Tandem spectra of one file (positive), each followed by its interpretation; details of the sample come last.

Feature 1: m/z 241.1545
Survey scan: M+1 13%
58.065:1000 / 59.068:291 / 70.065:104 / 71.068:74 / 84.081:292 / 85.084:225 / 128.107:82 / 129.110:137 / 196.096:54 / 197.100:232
Ion formula C12H21N2O3+; adduct and structure open. (p = 0.99). tR 6.7 min. Collision energy 50.
Ranked candidates for C12H17NO3 [M+NH4]+: Ethamivan, CCN(CC)C(=O)c1ccc(O)c(OC)c1 (15%); something else (85%)

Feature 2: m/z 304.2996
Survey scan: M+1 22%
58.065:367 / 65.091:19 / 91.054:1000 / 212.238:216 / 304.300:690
[M]+ of C21H38N: Benzododecinium, CCCCCCCCCCCC[N+](C)(C)Cc1ccccc1, or an isomer much like it. Likely class: Benzene and substituted derivatives. (p = 0.97). tR 6.7 min. Collision energy 50.
Ranked candidates for C21H38N [M]+: Benzododecinium, CCCCCCCCCCCC[N+](C)(C)Cc1ccccc1 (97%); something else (3%)

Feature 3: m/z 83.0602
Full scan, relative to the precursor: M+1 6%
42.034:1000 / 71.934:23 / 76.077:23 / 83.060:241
Ion formula C4H7N2+; adduct and structure open. (p = 1.00). tR 6.7 min. Collision energy 50.

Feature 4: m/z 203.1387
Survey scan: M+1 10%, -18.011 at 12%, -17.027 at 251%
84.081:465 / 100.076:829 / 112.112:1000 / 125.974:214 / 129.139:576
Ion formula C9H19N2O3+; adduct and structure open. Likely class: Carboxylic acids and derivatives. (p = 1.00). tR 6.8 min. Collision energy 50.

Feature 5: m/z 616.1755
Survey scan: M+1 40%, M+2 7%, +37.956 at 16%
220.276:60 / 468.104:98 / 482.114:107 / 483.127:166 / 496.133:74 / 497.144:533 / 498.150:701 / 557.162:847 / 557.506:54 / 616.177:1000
Not annotated. tR 6.8 min. Collision energy 50.

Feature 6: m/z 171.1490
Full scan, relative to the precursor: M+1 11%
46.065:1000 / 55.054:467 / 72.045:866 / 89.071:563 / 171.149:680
Likely formula C9H18N2O ([M+H]+, ion C9H19N2O+). Likely class: Organic carbonic acids and derivatives. (p = 0.99). tR 6.8 min. Collision energy 50.
Ranked candidates for C9H18N2O [M+H]+: 3-Cyclohexyl-1,1-dimethylurea, CN(C)C(=O)NC1CCCCC1 (31%); something else (69%)

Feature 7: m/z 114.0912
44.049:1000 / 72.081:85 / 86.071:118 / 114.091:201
Ion formula C6H12NO+; adduct and structure open. May be an in-source fragment. (p = 0.97). tR 6.8 min. Collision energy 50.

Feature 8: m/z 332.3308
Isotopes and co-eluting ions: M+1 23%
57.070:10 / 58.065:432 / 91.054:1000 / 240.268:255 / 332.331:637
[M]+ of C23H42N: Benzyl-dimethyl-tetradecylammonium, CCCCCCCCCCCCCC[N+](C)(C)Cc1ccccc1, or an isomer much like it. Likely class: Benzene and substituted derivatives. (p = 0.97). tR 6.8 min. Collision energy 50.
Ranked candidates for C23H42N [M]+: Benzyl-dimethyl-tetradecylammonium, CCCCCCCCCCCCCC[N+](C)(C)Cc1ccccc1 (97%); something else (3%)

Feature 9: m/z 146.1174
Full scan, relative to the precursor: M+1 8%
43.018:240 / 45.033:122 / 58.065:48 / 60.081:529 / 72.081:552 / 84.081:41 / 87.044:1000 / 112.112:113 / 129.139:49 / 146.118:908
Ion formula C7H16NO2+; adduct and structure open. (p = 1.00). tR 6.8 min. Collision energy 50.

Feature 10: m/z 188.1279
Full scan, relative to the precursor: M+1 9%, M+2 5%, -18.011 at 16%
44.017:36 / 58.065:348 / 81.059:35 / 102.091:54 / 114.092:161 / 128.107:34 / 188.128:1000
Ion formula C9H18NO3+; adduct and structure open. (p = 0.99). tR 6.8 min. Collision energy 50.
Ranked candidates for C9H18NO3 [M]+: CC(=O)OC1CC[N+](C)(C)CCO1 (in silico) (11%); COC(=O)C1(O)CC[N+](C)(C)CC1 (in silico) (4%); something else (85%)

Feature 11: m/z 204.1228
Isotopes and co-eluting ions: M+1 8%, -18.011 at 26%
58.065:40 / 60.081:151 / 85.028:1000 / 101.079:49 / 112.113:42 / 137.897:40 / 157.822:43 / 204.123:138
Ion formula C9H18NO4+; adduct and structure open. (p = 1.00). tR 6.8 min. Collision energy 50.

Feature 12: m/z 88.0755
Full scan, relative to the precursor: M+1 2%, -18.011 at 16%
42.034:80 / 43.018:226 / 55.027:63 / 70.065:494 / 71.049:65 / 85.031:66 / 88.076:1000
Ion formula C4H10NO+; adduct and structure open. May be an in-source fragment. (p = 1.00). tR 6.8 min. Collision energy 50.

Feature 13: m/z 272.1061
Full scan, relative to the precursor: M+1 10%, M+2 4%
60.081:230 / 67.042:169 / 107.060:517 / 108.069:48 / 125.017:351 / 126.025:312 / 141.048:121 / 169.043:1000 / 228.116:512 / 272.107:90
Ion formula C11H18N3O3S+; adduct and structure open. Likely class: Carboxylic acids and derivatives. (p = 1.00). tR 6.8 min. Collision energy 50.

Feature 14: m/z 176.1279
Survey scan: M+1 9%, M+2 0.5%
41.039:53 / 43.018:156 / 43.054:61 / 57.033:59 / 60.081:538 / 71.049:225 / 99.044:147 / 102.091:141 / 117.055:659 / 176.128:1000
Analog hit: Carnitine | C[N+](C)(C)CC(O)CC(=O)[O-] | [M+H]+ | delta +14.0157 | +CH2. That gives C8H17NO3 ([M+H]+). Reads as one more CH2 (methylated form or homolog). tR 6.8 min. Collision energy 50.

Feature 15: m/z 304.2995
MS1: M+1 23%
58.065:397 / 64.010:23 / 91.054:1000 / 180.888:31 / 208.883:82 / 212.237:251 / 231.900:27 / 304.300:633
Ion formula C21H38N+; adduct and structure open. Likely class: Benzene and substituted derivatives. (p = 1.00). tR 6.8 min. Collision energy 50.

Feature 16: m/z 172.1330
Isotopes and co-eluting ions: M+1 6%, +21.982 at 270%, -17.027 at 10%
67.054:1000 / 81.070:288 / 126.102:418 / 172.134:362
Ion formula C9H18NO2+; adduct and structure open. (p = 0.99). tR 6.8 min. Collision energy 50.

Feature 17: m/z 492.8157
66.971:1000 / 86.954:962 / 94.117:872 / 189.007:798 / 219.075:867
Unassigned. tR 6.8 min. Collision energy 50.

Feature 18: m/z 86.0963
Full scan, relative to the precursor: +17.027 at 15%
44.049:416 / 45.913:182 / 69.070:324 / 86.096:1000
Ion formula C5H12N+; adduct and structure open. May be an in-source fragment. (p = 1.00). tR 6.8 min. Collision energy 50.

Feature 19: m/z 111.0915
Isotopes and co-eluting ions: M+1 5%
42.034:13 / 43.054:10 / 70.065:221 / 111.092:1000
Ion formula C6H11N2+; adduct and structure open. (p = 0.99). tR 6.8 min. Collision energy 50.

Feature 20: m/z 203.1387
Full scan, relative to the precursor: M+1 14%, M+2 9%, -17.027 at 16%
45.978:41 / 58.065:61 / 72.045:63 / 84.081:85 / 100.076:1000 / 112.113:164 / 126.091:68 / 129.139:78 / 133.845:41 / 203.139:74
Ion formula C9H19N2O3+; adduct and structure open. Likely class: Carboxylic acids and derivatives. (p = 1.00). tR 6.8 min. Collision energy 50.

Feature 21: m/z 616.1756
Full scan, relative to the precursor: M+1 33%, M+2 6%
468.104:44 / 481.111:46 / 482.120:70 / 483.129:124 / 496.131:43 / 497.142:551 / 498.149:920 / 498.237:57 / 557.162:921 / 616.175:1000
No annotation. tR 6.8 min. Collision energy 50.

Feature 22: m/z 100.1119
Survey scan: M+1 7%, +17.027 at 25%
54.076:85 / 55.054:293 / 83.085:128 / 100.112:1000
Ion formula C6H14N+; adduct and structure open. (p = 1.00). tR 6.8 min. Collision energy 50.

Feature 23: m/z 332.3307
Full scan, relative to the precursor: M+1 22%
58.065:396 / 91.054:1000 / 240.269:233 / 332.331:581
[M]+ of C23H42N: Benzyl-dimethyl-tetradecylammonium, CCCCCCCCCCCCCC[N+](C)(C)Cc1ccccc1, or an isomer much like it. Likely class: Benzene and substituted derivatives. (p = 0.97). tR 6.8 min. Collision energy 50.
Ranked candidates for C23H42N [M]+: Benzyl-dimethyl-tetradecylammonium, CCCCCCCCCCCCCC[N+](C)(C)Cc1ccccc1 (97%); something else (3%)

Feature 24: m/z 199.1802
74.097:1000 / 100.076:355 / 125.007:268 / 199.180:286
Likely formula C11H22N2O ([M+H]+, ion C11H23N2O+). Likely class: Organic carbonic acids and derivatives. (p = 0.92). tR 6.9 min. Collision energy 50.
Ranked candidates for C11H22N2O [M+H]+: 3-cyclohexyl-1,1-diethylurea, CCN(CC)C(=O)NC1CCCCC1 (40%); something else (60%)

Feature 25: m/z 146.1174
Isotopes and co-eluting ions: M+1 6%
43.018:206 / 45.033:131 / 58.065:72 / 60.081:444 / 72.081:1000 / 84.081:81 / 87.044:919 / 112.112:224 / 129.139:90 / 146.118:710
Ion formula C7H16NO2+; adduct and structure open. (p = 1.00). tR 6.9 min. Collision energy 50.

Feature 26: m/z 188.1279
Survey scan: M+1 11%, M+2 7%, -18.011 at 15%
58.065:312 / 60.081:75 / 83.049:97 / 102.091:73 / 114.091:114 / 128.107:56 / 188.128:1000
Ion formula C9H18NO3+; adduct and structure open. (p = 1.00). tR 6.9 min. Collision energy 50.

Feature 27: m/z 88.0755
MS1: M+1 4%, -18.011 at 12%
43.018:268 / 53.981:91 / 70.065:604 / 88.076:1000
Ion formula C4H10NO+; adduct and structure open. May be an in-source fragment. (p = 0.99). tR 6.9 min. Collision energy 50.

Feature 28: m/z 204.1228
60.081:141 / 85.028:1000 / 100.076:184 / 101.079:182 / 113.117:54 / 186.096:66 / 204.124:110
Ion formula C9H18NO4+; adduct and structure open. Likely class: Carboxylic acids and derivatives. (p = 1.00). tR 6.9 min. Collision energy 50.

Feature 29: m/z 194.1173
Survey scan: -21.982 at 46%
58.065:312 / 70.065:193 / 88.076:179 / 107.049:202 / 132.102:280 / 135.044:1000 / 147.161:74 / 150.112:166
Not annotated. tR 6.9 min. Collision energy 50.

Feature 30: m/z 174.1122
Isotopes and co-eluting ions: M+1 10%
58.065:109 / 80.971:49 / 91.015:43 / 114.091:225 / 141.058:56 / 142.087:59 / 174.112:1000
Ion formula C8H16NO3+; adduct and structure open. (p = 1.00). tR 6.9 min. Collision energy 50.
Ranked candidates for C8H16NO3 [M]+: COC(=O)C1CC(O)C[N+]1(C)C (in silico) (12%); COC(=O)C1C(O)CC[N+]1(C)C (in silico) (7%); something else (81%)

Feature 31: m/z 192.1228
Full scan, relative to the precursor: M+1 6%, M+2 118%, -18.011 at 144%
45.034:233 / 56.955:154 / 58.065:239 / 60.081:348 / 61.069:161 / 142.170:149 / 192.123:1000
Ion formula C8H18NO4+; adduct and structure open. (p = 1.00). tR 6.9 min. Collision energy 50.

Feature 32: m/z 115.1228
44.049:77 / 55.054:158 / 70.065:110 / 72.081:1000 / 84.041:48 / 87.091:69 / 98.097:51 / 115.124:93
Likely formula C6H14N2 ([M+H]+, ion C6H15N2+). (p = 0.74). tR 6.9 min. Collision energy 50.
Ranked candidates for C6H14N2 [M+H]+: 2,4,5-trimethylimidazolidine, CC1NC(C)C(C)N1 (5%); 2-methyl-1,3-diazepane, CC1NCCCCN1 (4%); N'-ethenylbutane-1,4-diamine, C=CNCCCCN (4%); 2-(aziridin-1-yl)-2-methylpropan-1-amine, CC(C)(CN)N1CC1 (3%); something else (84%)

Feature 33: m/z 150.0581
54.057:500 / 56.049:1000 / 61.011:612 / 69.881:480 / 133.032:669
Likely formula C5H11NO2S ([M+H]+, ion C5H12NO2S+). (p = 0.92). tR 6.9 min. Collision energy 50.
Ranked candidates for C5H11NO2S [M+H]+: Methionine, CSCCC(N)C(=O)O (49%); something else (51%)

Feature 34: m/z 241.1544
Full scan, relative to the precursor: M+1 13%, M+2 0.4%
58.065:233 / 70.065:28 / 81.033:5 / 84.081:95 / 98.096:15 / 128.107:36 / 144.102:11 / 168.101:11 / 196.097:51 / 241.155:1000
Ion formula C12H21N2O3+; adduct and structure open. Likely class: Carboxylic acids and derivatives. (p = 1.00). tR 6.9 min. Collision energy 50.
Ranked candidates: N,N-dimethyl-prolyl-proline, C[N+]1(C)CCCC1C(=O)N1CCCC1C(=O)O as [M]+ (30%); CN(C)CCC=CC(=O)N1CCCC1C(=O)O as [M+H]+ (in silico) (3%); something else (67%)

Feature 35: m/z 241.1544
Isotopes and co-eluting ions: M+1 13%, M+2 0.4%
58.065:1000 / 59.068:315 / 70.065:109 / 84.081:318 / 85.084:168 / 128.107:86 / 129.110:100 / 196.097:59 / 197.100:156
Ion formula C12H21N2O3+; adduct and structure open. (p = 0.99). tR 6.9 min. Collision energy 50.
Ranked candidates for C12H17NO3 [M+NH4]+: Ethamivan, CCN(CC)C(=O)c1ccc(O)c(OC)c1 (15%); something else (85%)

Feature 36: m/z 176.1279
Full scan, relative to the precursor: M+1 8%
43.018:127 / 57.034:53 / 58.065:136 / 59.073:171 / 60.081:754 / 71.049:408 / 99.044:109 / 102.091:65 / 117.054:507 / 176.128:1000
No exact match. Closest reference: Carnitine, C[N+](C)(C)CC(O)CC(=O)[O-] ([M+H]+ 162.1125), shifted by +14.0157 (+CH2). Ion C8H18NO3+, neutral C8H17NO3. Probably one more CH2 (methylated form or homolog); the site is not known. Treat the relationship as a lead only. tR 6.9 min. Collision energy 50.

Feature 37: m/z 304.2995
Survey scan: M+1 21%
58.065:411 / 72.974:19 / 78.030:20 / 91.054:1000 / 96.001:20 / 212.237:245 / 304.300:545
Ion formula C21H38N+; adduct and structure open. Likely class: Benzene and substituted derivatives. (p = 1.00). tR 6.9 min. Collision energy 50.

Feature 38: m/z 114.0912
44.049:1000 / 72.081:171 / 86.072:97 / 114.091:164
Ion formula C6H12NO+; adduct and structure open. (p = 0.99). tR 6.9 min. Collision energy 50.

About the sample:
Source: Homo sapiens (uninfected)
MS platform: Thermo Orbitrap Exploris 240
Dose: 41 µM
Health: uninfected
Time: 12 h
Material: red blood cells
Run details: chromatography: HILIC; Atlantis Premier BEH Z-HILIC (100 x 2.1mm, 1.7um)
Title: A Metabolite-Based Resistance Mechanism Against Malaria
